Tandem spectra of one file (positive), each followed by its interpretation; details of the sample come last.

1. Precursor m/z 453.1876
[453.189:1.000] [precursor], [160.075:0.192] [C10H10NO+], [205.135:0.065]
[409.201:0.028], [408.134:0.022], [161.079:0.020]
[367.191:0.016], [127.037:0.010] [C6H7O3+], [203.087:0.010] [C16H11+]
[177.055:0.009] [C10H9O3+]
Assignment: C21H29N2O9+; most likely C21H28N2O9 as [M+H]+. No structure assigned. Observed at 80 s.
Ranked candidates for C21H28N2O9 [M+H]+: CN(C)CCc1c[nH]c2ccc(OC3OC(COC(=O)CC(=O)O)C(O)C(O)C3O)cc12 (in silico) 0.12; CN(C)CCc1c[nH]c2cccc(OC3OC(COC(=O)CC(=O)O)C(O)C(O)C3O)c12 (in silico) 0.06; something else 0.82

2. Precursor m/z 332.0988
[105.033:1.000] [C7H5O+], [297.060:0.289] [C13H13O8+ (H2O + NH3 lost)], [123.045:0.121] [C7H7O2+]
[149.059:0.062] [C9H9O2+], [193.036:0.059], [106.037:0.058]
[315.073:0.052] [C13H15O9+ (NH3 lost)], [298.060:0.046], [101.023:0.045] [C4H5O3+]
[165.040:0.043] [C5H9O6+]
Assignment: C13H18NO9+; most likely C13H14O9 as [M+NH4]+. No structure assigned. Observed at 70 s.
Ranked candidates for C13H14O9 [M+NH4]+: 2-benzoyloxy-3,4,5-trihydroxyhexanedioic acid, O=C(OC(C(=O)O)C(O)C(O)C(O)C(=O)O)c1ccccc1 0.50; O=C(OC(C(O)C(=O)O)C(O)C(O)C(=O)O)c1ccccc1 (in silico) 0.04; something else 0.46

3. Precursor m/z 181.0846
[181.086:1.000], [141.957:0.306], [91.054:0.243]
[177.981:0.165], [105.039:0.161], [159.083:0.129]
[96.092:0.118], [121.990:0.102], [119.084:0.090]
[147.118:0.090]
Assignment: Not annotated. Observed at 118 s.

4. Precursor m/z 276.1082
[144.102:1.000] [C7H14NO2+], [276.109:0.392] [precursor], [190.109:0.298] [C8H16NO4+ (C3H2O3 lost)]
[148.098:0.159] [C6H14NO3+], [102.090:0.129] [C5H12NO+], [234.100:0.113]
[258.100:0.099], [145.030:0.091] [C9H5O2+], [112.074:0.083] [C6H10NO+]
[172.099:0.083]
Assignment: C11H18NO7+; most likely C11H17NO7 as [M+H]+. No structure assigned. Class: Carboxylic acids and derivatives. Observed at 81 s.

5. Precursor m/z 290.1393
[290.139:1.000] [precursor], [230.118:0.371] [C14H16NO2+ (C2H4O2 lost)], [202.088:0.321] [C12H12NO2+ (C4H8O2 lost)]
[272.128:0.202] [C16H18NO3+ (H2O lost)], [172.077:0.141] [C11H10NO+], [200.072:0.134]
[244.134:0.056] [C15H18NO2+ (CH2O2 lost)], [144.080:0.055] [C10H10N+], [216.105:0.046]
[229.091:0.046]
Assignment: C16H20NO4+; most likely C16H19NO4 as [M+H]+. No structure assigned. Class: Quinolines and derivatives. Observed at 97 s.

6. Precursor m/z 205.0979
[188.071:1.000] [C11H10NO2+ (NH3 lost)], [205.096:0.184] [precursor], [105.034:0.143] [C7H5O+]
[118.065:0.112] [C8H8N+ (C3H5NO2 lost)], [146.057:0.105], [144.081:0.085] [C10H10N+ (CH3NO2 lost)]
[153.011:0.074], [89.059:0.059], [106.991:0.051]
[149.138:0.051]
Assignment: C11H13N2O2+; most likely C11H12N2O2 as [M+H]+. No structure assigned. Observed at 81 s.
Ranked candidates for C11H12N2O2 [M+H]+: 2-(1H-indol-3-ylmethylamino)acetic acid, O=C(O)CNCc1c[nH]c2ccccc12 0.09; Tryptophan, NC(Cc1c[nH]c2ccccc12)C(=O)O 0.05; something else 0.86

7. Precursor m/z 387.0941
[177.056:1.000] [C10H9O3+], [145.029:0.193] [C9H5O2+], [178.057:0.095]
[231.063:0.040], [249.076:0.034], [189.040:0.029]
[385.147:0.028], [146.033:0.025], [117.032:0.023]
[149.059:0.021]
Assignment: C16H19O11+; most likely C16H18O11 as [M+H]+. No structure assigned. Observed at 88 s.
Ranked candidates for C16H18O11 [M+H]+: O-Feruloylgalactaric acid, COc1cc(C=CC(=O)OC(C(=O)O)C(O)C(O)C(O)C(=O)O)ccc1O 0.30; something else 0.70

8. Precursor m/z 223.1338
[149.061:1.000] [C9H9O2+ (C4H10O lost)], [167.071:0.917] [C9H11O3+ (C4H8 lost)], [205.122:0.644] [C13H17O2+ (H2O lost)]
[223.134:0.406] [precursor], [81.070:0.300] [C6H9+], [119.085:0.223] [C9H11+]
[187.112:0.220] [C13H15O+ (2 H2O lost)], [159.118:0.215] [C12H15+ (CH2O2 + H2O lost)], [177.129:0.153] [C12H17O+ (CH2O2 lost)]
[123.044:0.144] [C7H7O2+]
Assignment: The ion is C13H19O3+. Observed at 115 s.

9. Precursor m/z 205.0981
[188.072:1.000] [C11H10NO2+ (NH3 lost)], [146.061:0.348] [C9H8NO+ (C2H5NO lost)], [205.098:0.297] [precursor]
[189.074:0.097], [144.080:0.083] [C10H10N+ (CH3NO2 lost)], [159.092:0.071] [C10H11N2+ (CH2O2 lost)]
[118.065:0.068] [C8H8N+ (C3H5NO2 lost)], [170.060:0.042] [C11H8NO+ (H2O + NH3 lost)], [132.081:0.034] [C9H10N+ (C2H3NO2 lost)]
[143.073:0.030]
Assignment: Tryptophan, C11H12N2O2, [M+H]+, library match (level 2). SMILES NC(Cc1c[nH]c2ccccc12)C(=O)O Alternative with the same formula: O=C(O)CNCc1c[nH]c2ccccc12. Belongs to Organoheterocyclic compounds / Indoles and derivatives. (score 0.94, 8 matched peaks). Observed at 78 s.

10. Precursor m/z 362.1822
[223.134:1.000] [C13H19O3+], [205.123:0.572] [C13H17O2+], [159.118:0.232] [C12H15+]
[167.072:0.219], [123.117:0.141] [C9H15+], [187.111:0.119] [C13H15O+]
[309.137:0.111], [344.148:0.110], [161.134:0.105] [C12H17+]
[198.123:0.105]
Assignment: The ion is C16H28NO8+. Observed at 115 s.

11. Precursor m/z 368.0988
[206.045:1.000] [C10H8NO4+], [178.050:0.223] [C9H8NO3+], [368.098:0.166] [precursor]
[207.048:0.100], [132.046:0.034], [179.055:0.033]
[188.038:0.022], [208.053:0.020]
Assignment: C16H18NO9+; most likely C16H17NO9 as [M+H]+. No structure assigned. Observed at 76 s.
Ranked candidates for C16H17NO9 [M+H]+: Xanthurenate-8-O-glucoside, O=C(O)c1cc(O)c2cccc(OC3OC(CO)C(O)C(O)C3O)c2n1 0.19; O=C(O)c1cc(OC2OC(CO)C(O)C(O)C2O)c2cccc(O)c2n1 0.03; something else 0.78

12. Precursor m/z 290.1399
[290.138:1.000] [precursor], [230.117:0.411] [C14H16NO2+ (C2H4O2 lost)], [202.087:0.406] [C12H12NO2+ (C4H8O2 lost)]
[272.126:0.203] [C16H18NO3+ (H2O lost)], [172.073:0.165], [200.075:0.109]
[285.011:0.109], [216.101:0.085] [C13H14NO2+ (C3H6O2 lost)], [229.089:0.076]
[244.136:0.060]
Assignment: C16H20NO4+; most likely C16H19NO4 as [M+H]+. No structure assigned. Class: Quinolines and derivatives. Observed at 99 s.

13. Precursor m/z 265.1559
[177.056:1.000] [C10H9O3+ feruloyl acylium], [265.156:0.988] [precursor], [145.029:0.301] [C9H5O2+]
[117.035:0.053] [C8H5O+], [178.062:0.051], [89.107:0.032] [C4H13N2+ (*NCCCCN)]
[149.060:0.029] [C9H9O2+ (*C=Cc1ccc(O)c(OC)c1)], [248.124:0.024], [146.033:0.022]
Assignment: [M+H]+, C14H20N2O3, COc1cc(C=CC(=O)NCCCCN)ccc1O, Feruloylputrescine [level 2]. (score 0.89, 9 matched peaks). Observed at 84 s.

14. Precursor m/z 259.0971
[259.096:1.000] [precursor], [229.051:0.200] [C13H9O4+ (C2H6 lost)], [227.071:0.067] [C14H11O3+ (CH4O lost)]
[217.050:0.050] [C12H9O4+ (C3H6 lost)], [205.050:0.047] [C11H9O4+ (C4H6 lost)], [244.072:0.033]
[189.056:0.030] [C11H9O3+ (C4H6O lost)], [213.053:0.019] [C13H9O3+ (C2H6O lost)], [201.055:0.018] [C12H9O3+ (C3H6O lost)]
[228.070:0.017]
Assignment: The ion is C15H15O4+. Possibly formed in the source. Observed at 136 s.

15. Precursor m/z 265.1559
[177.055:1.000] [C10H9O3+ feruloyl acylium], [265.156:0.888] [precursor], [145.029:0.224] [C9H5O2+]
[178.060:0.090], [89.107:0.060] [C4H13N2+ (*NCCCCN)], [149.060:0.046] [C9H9O2+ (*C=Cc1ccc(O)c(OC)c1)]
[117.034:0.040] [C8H5O+], [248.130:0.038] [C14H18NO3+ (NH3 lost)]
Assignment: Feruloylputrescine, C14H20N2O3, [M+H]+, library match (level 2). SMILES COc1cc(C=CC(=O)NCCCCN)ccc1O. Observed at 83 s.

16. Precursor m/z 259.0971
[259.098:1.000] [precursor], [229.051:0.161] [C13H9O4+ (C2H6 lost)], [227.071:0.070] [C14H11O3+ (CH4O lost)]
[201.054:0.055] [C12H9O3+ (C3H6O lost)], [205.051:0.053] [C11H9O4+ (C4H6 lost)], [217.048:0.036] [C12H9O4+ (C3H6 lost)]
[234.953:0.031], [238.080:0.026], [189.056:0.025] [C11H9O3+ (C4H6O lost)]
[213.057:0.021]
Assignment: The ion is C15H15O4+. Possibly formed in the source. Observed at 133 s.

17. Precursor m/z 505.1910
[207.066:1.000] [C11H11O4+], [369.114:0.325] [C17H21O9+], [503.211:0.310]
[208.070:0.160], [259.097:0.157] [C15H15O4+], [175.039:0.150] [C10H7O3+]
[281.079:0.079], [147.043:0.070] [C9H7O2+], [326.139:0.054]
[351.120:0.052]
Assignment: C22H33O13+; most likely C22H32O13 as [M+H]+. No structure assigned. Class: Fatty Acyls. Observed at 129 s.
Ranked candidates for C22H32O13 [M+H]+: COc1cc(C=CC(=O)OCC2OC(OCC(O)C(C)(O)CO)C(O)C(O)C2O)cc(OC)c1O 0.25; COc1cc(C=CC(=O)OCC2OC(OCC(C)(O)C(O)CO)C(O)C(O)C2O)cc(OC)c1O 0.10; something else 0.65

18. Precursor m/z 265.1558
[265.156:1.000] [precursor], [177.055:0.845] [C10H9O3+ (C4H12N2 lost)], [145.029:0.178] [C9H5O2+]
[178.060:0.097], [89.108:0.075] [C4H13N2+], [248.130:0.067] [C14H18NO3+ (NH3 lost)]
[149.060:0.046] [C9H9O2+], [177.010:0.023], [249.130:0.021]
[115.086:0.018] [C5H11N2O+]
Assignment: Tentative: Feruloylputrescine (C14H20N2O3, [M+H]+), COc1cc(C=CC(=O)NCCCCN)ccc1O, or a close isomer. (Phenylpropanoids and polyketides / Cinnamic acids and derivatives). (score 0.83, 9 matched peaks). Observed at 95 s.

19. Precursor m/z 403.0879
[177.056:1.000] [C10H9O3+], [127.039:0.837] [C6H7O3+], [145.050:0.775] [C6H9O4+]
[85.028:0.545] [C4H5O2+], [239.128:0.469], [159.030:0.396] [C6H7O5+]
[105.019:0.386] [C3H5O4+], [145.033:0.334], [221.117:0.233]
[193.125:0.208]
Assignment: C16H19O12+; most likely C16H18O12 as [M+H]+. No structure assigned. Observed at 98 s.

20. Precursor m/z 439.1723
[439.172:1.000] [precursor], [160.076:0.471] [C10H10NO+], [148.076:0.116] [C9H10NO+]
[202.089:0.076], [127.040:0.060], [191.119:0.057] [C11H15N2O+]
[161.082:0.051], [172.077:0.038] [C11H10NO+], [364.144:0.034]
[391.064:0.030]
Assignment: C20H27N2O9+; most likely C20H26N2O9 as [M+H]+. No structure assigned. Observed at 78 s.
Ranked candidates for C20H26N2O9 [M+H]+: CNCCc1c[nH]c2ccc(OC3OC(COC(=O)CC(=O)O)C(O)C(O)C3O)cc12 (in silico) 0.18; something else 0.82

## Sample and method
Organism or sample type: Citrus sinensis
Instrument: maXis 4G
Study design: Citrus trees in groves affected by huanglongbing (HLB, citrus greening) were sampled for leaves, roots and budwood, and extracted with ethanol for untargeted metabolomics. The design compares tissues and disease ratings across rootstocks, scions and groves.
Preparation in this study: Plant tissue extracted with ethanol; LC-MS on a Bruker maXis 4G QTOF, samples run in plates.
Hlb disease rating: 3
Strain: Parson Brown
Genotype: rootstock: Sour Orange
Material: Leaf
Health: Non-Survivor
Title: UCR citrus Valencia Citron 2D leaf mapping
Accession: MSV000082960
